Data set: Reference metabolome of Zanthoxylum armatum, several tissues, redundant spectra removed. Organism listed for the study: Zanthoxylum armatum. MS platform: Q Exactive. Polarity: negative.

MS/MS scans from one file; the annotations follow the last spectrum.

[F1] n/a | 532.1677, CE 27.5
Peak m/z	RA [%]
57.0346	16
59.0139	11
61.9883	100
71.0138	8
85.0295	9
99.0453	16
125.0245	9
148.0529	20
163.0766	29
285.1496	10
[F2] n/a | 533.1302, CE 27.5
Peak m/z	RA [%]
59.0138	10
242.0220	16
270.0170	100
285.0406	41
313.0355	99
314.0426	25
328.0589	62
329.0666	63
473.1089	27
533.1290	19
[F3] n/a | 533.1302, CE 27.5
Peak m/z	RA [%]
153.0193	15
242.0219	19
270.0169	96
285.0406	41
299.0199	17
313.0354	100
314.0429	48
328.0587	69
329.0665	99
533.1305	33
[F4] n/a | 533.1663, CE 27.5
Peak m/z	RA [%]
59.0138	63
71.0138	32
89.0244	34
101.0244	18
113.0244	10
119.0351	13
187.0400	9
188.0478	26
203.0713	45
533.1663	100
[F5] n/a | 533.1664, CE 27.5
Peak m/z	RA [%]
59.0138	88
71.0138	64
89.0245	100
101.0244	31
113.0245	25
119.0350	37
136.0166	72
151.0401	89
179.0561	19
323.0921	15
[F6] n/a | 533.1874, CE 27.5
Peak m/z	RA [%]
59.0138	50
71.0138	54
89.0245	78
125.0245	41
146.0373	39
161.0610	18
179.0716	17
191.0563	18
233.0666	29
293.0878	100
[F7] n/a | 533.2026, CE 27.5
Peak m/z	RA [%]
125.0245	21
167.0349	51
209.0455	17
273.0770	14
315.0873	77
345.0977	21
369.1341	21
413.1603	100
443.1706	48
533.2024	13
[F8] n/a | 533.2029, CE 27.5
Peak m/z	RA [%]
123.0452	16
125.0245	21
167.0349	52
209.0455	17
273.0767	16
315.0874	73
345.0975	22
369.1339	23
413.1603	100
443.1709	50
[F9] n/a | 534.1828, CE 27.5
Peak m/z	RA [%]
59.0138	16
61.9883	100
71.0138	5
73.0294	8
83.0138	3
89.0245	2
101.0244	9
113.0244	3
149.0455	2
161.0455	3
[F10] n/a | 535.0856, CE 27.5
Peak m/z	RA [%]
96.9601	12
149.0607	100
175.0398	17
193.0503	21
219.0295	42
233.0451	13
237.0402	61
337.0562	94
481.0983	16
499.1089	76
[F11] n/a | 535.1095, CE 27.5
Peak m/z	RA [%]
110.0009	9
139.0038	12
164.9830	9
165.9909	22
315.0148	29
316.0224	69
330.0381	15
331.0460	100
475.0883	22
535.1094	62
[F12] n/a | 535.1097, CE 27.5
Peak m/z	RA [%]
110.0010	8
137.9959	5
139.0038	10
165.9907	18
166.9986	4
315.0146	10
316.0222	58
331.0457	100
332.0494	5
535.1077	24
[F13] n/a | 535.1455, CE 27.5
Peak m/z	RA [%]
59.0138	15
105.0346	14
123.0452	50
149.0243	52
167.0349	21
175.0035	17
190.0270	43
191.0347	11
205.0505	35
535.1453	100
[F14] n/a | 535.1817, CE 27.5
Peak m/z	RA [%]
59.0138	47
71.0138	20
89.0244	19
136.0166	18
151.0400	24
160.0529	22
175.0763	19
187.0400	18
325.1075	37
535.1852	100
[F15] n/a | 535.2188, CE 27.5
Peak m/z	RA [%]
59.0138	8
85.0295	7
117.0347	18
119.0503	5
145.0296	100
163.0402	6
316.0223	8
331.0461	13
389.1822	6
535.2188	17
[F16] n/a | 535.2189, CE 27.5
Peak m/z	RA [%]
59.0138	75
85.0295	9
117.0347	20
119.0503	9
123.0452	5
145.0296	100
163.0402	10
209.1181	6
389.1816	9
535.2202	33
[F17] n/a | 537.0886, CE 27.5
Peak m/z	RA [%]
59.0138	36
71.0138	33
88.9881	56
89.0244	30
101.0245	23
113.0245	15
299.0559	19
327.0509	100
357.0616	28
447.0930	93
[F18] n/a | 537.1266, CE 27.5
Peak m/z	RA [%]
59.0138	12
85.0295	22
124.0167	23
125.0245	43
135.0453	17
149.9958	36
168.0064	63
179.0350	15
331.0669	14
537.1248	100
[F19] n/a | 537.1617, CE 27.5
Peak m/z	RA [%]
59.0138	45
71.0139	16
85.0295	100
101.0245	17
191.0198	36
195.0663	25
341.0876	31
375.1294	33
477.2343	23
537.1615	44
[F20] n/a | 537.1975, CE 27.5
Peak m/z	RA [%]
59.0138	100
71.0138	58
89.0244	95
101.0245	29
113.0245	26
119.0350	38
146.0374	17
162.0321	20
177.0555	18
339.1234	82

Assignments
F1 (532.1677): Formula only (level 4): ion C22H30NO14-; adduct uncertain.
F2 (533.1302): Fragment formulas: 329.0666 C17H13O7-, 313.0355 C16H9O7-, 285.0406 C15H9O6-. The ion is C25H25O13-. Likely class: Flavonoids.
F3 (533.1302): Ion C25H25O13-, likely [M-H]- of C25H26O13; structure open. Likely class: Flavonoids.
F4 (533.1663): Ion C26H29O12-, likely [M-H]- of C26H30O12; structure open.
F5 (533.1664): Tentative composition C26H29O12-.
F6 (533.1874): The ion is C23H33O14-.
F7 (533.2026): Ion C27H33O11-, likely [M-H]- of C27H34O11; structure open.
F8 (533.2029): Ion C27H33O11-, likely [M-H]- of C27H34O11; structure open.
F9 (534.1828): The ion is best explained as C22H32NO14-.
F10 (535.0856): Ion C21H24ClO14-, likely [M+Cl]- of C21H24O14; structure open.
F11 (535.1095): The ion is C24H23O14-. Likely class: Flavonoids.
F12 (535.1097): Ion C24H23O14-, likely [M-H]- of C24H24O14; structure open. Likely class: Flavonoids.
F13 (535.1455): Ion C25H27O13-, likely [M-H]- of C25H28O13; structure open.
F14 (535.1817): Ion C26H31O12-, likely [M-H]- of C26H32O12; structure open. Likely class: Lignan glycosides.
Candidates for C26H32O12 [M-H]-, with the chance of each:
4beta-[(beta-glucopyranosyl)hydroxy]-pinoresinol, COc1cc(C2OC(OC3OC(CO)C(O)C(O)C3O)C3C(c4ccc(O)c(OC)c4)OCC23)ccc1O 4%
1-Hydroxypinoresinol 1-O-glucoside, COc1cc(C2OCC3(OC4OC(CO)C(O)C(O)C4O)C(c4ccc(O)c(OC)c4)OCC23)ccc1O 4%
COc1cc(C(=O)C2COC(c3ccc(O)c(OC)c3)C2COC2OC(CO)C(O)C(O)C2O)ccc1O (in silico) 3%
none of these 89%
F15 (535.2188): Main product ions: 331.0461 C16H11O8-, 145.0296 C9H5O2-, 117.0347 C8H5O-, 59.0138 C2H3O2-. Ion C27H35O11-, likely [M-H]- of C27H36O11; structure open.
F16 (535.2189): Ion C27H35O11-, likely [M-H]- of C27H36O11; structure open.
F17 (537.0886): Ion C23H21O15-, likely [M-H]- of C23H22O15; structure open.
F18 (537.1266): Main product ions: 331.0669 C13H15O10-, 179.0350 C9H7O4-, 135.0453 C8H7O2-, 125.0245 C6H5O3-, 85.0295 C4H5O2-, 59.0138 C2H3O2-. Ion C24H25O14-, likely [M-H]- of C24H26O14; structure open.
F19 (537.1617): Fragment formulas: 375.1294 C16H23O10-, 191.0198 C6H7O7-, 85.0295 C4H5O2-, 59.0138 C2H3O2-. The ion is C25H29O13-.
F20 (537.1975): Ion C26H33O12-, likely [M-H]- of C26H34O12; structure open.
